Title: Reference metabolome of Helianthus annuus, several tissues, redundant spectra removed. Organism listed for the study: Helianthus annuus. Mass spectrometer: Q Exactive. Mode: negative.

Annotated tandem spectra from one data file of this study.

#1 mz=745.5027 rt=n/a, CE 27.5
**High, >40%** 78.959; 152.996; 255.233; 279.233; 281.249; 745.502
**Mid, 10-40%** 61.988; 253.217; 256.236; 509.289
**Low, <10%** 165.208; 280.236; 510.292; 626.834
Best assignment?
phosphatidylglycerol (or its isomer BMP); PG 16:0_18:2; C40H75O10P; [M-H]-. Double-bond positions are not determined.
Peak formulas, by exact mass: 78.959 = O3P-; 152.996 = C3H6O5P-; 255.233 = C16H31O2-; 281.249 = C18H33O2-; 509.289 = C24H46O9P-; 745.502 = C40H74O10P- (precursor)

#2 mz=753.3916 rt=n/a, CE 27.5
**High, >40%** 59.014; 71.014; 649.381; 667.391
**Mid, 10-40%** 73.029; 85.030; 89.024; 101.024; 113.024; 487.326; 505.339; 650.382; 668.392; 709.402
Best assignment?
Ion C35H61O17-, likely [M-H]- of C35H62O17; structure open. Estimated probability 0.93.
Peak formulas, by exact mass: 59.014 = C2H3O2-; 71.014 = C3H3O2-; 73.029 = C3H5O2-; 85.030 = C4H5O2-; 89.024 = C3H5O3-; 101.024 = C4H5O3-; 113.024 = C5H5O3-; 505.339 = C26H49O9-; 649.381 = C32H57O13- loss of C3H4O4; 667.391 = C32H59O14- loss of C3H2O3; 709.402 = C34H61O15- loss of CO2

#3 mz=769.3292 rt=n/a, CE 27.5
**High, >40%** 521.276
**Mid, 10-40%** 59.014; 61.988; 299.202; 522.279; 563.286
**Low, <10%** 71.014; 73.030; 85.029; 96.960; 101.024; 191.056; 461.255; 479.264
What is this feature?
The ion is C37H53O17-. Likely class: Prenol lipids. Estimated probability 0.98.
Peak formulas, by exact mass: 59.014 = C2H3O2-; 71.014 = C3H3O2-; 73.030 = C3H5O2-; 85.029 = C4H5O2-; 101.024 = C4H5O3-; 191.056 = C7H11O6-; 461.255 = C26H37O7-; 521.276 = C28H41O9-; 563.286 = C30H43O10-

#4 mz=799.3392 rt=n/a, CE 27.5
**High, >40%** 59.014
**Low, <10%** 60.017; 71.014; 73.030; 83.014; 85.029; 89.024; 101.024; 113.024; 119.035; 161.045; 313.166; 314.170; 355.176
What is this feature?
The ion is C38H55O18-. Estimated probability 0.95.
Peak formulas, by exact mass: 59.014 = C2H3O2-; 71.014 = C3H3O2-; 101.024 = C4H5O3-; 313.166 = C16H25O6-; 355.176 = C18H27O7-

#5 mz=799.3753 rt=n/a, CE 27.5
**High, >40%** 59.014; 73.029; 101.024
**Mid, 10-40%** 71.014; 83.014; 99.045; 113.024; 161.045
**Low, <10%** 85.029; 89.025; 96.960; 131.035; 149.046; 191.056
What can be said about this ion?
Ion C39H59O17-, likely [M+HCOO]- of C38H58O15; structure open. Likely class: Steroids and steroid derivatives. Estimated probability 0.94.
Peak formulas, by exact mass: 59.014 = C2H3O2-; 71.014 = C3H3O2-; 73.029 = C3H5O2-; 83.014 = C4H3O2-; 85.029 = C4H5O2-; 89.025 = C3H5O3-; 99.045 = C5H7O2-; 101.024 = C4H5O3-; 113.024 = C5H5O3-; 131.035 = C5H7O4-; 149.046 = C5H9O5-; 161.045 = C6H9O5-; 191.056 = C7H11O6-

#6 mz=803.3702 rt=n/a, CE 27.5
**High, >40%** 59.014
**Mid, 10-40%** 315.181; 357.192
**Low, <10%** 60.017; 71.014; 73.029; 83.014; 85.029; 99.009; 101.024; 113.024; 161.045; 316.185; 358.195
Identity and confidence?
The ion is C38H59O18-. Estimated probability 0.99.
Peak formulas, by exact mass: 59.014 = C2H3O2-; 71.014 = C3H3O2-; 85.029 = C4H5O2-; 101.024 = C4H5O3-; 161.045 = C6H9O5-

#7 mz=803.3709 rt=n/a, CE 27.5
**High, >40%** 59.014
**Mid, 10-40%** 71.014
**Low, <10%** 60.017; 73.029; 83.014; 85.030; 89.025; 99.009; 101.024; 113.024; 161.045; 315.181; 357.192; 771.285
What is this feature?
The ion is C38H59O18-. Estimated probability 0.99.
Peak formulas, by exact mass: 59.014 = C2H3O2-; 71.014 = C3H3O2-; 85.030 = C4H5O2-; 101.024 = C4H5O3-; 161.045 = C6H9O5-

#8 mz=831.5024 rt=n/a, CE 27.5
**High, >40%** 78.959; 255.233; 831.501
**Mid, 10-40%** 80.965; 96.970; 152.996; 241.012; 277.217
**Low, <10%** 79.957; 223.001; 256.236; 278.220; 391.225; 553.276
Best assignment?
Lipid: PI 16:0_18:3 (C43H77O13P, [M-H]-).
Peak formulas, by exact mass: 78.959 = O3P-; 96.970 = H2O4P-; 152.996 = C3H6O5P-; 241.012 = C6H10O8P-; 255.233 = C16H31O2-; 831.501 = C43H76O13P- (precursor)

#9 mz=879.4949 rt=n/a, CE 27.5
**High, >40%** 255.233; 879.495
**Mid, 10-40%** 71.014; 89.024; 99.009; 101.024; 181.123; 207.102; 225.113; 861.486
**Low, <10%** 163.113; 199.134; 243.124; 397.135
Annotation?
Ion C43H75O18-, likely [M-H]- of C43H76O18; structure open. Estimated probability 0.90.
Peak formulas, by exact mass: 71.014 = C3H3O2-; 89.024 = C3H5O3-; 99.009 = C4H3O3-; 101.024 = C4H5O3-; 163.113 = C11H15O-; 181.123 = C11H17O2-; 199.134 = C11H19O3-; 207.102 = C12H15O3-; 225.113 = C12H17O4-; 243.124 = C12H19O5-; 255.233 = C16H31O2-; 397.135 = C15H25O12-; 861.486 = C43H73O17- loss of H2O; 879.495 = C43H75O18- (precursor)

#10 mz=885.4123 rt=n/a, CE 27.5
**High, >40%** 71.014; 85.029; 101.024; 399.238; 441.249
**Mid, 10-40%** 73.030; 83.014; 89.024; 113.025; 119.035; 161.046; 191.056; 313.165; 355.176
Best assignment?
The ion is C43H65O19-. Estimated probability 0.96.
Peak formulas, by exact mass: 71.014 = C3H3O2-; 73.030 = C3H5O2-; 83.014 = C4H3O2-; 85.029 = C4H5O2-; 89.024 = C3H5O3-; 101.024 = C4H5O3-; 113.025 = C5H5O3-; 119.035 = C4H7O4-; 161.046 = C6H9O5-; 191.056 = C7H11O6-; 355.176 = C18H27O7-

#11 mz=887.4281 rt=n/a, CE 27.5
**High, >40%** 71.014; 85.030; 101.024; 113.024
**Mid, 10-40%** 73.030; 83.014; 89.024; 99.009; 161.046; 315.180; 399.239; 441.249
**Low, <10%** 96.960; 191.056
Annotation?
The ion is C43H67O19-. Estimated probability 0.99.
Peak formulas, by exact mass: 71.014 = C3H3O2-; 73.030 = C3H5O2-; 83.014 = C4H3O2-; 85.030 = C4H5O2-; 89.024 = C3H5O3-; 99.009 = C4H3O3-; 101.024 = C4H5O3-; 113.024 = C5H5O3-; 161.046 = C6H9O5-; 191.056 = C7H11O6-; 399.239 = C21H35O7-

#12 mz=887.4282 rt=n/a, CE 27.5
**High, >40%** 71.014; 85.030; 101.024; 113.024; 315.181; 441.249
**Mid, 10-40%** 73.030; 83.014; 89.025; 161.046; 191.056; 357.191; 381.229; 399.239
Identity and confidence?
The ion is C43H67O19-. Estimated probability 0.99.
Peak formulas, by exact mass: 71.014 = C3H3O2-; 73.030 = C3H5O2-; 83.014 = C4H3O2-; 85.030 = C4H5O2-; 89.025 = C3H5O3-; 101.024 = C4H5O3-; 113.024 = C5H5O3-; 161.046 = C6H9O5-; 191.056 = C7H11O6-; 315.181 = C16H27O6-; 381.229 = C21H33O6-; 399.239 = C21H35O7-
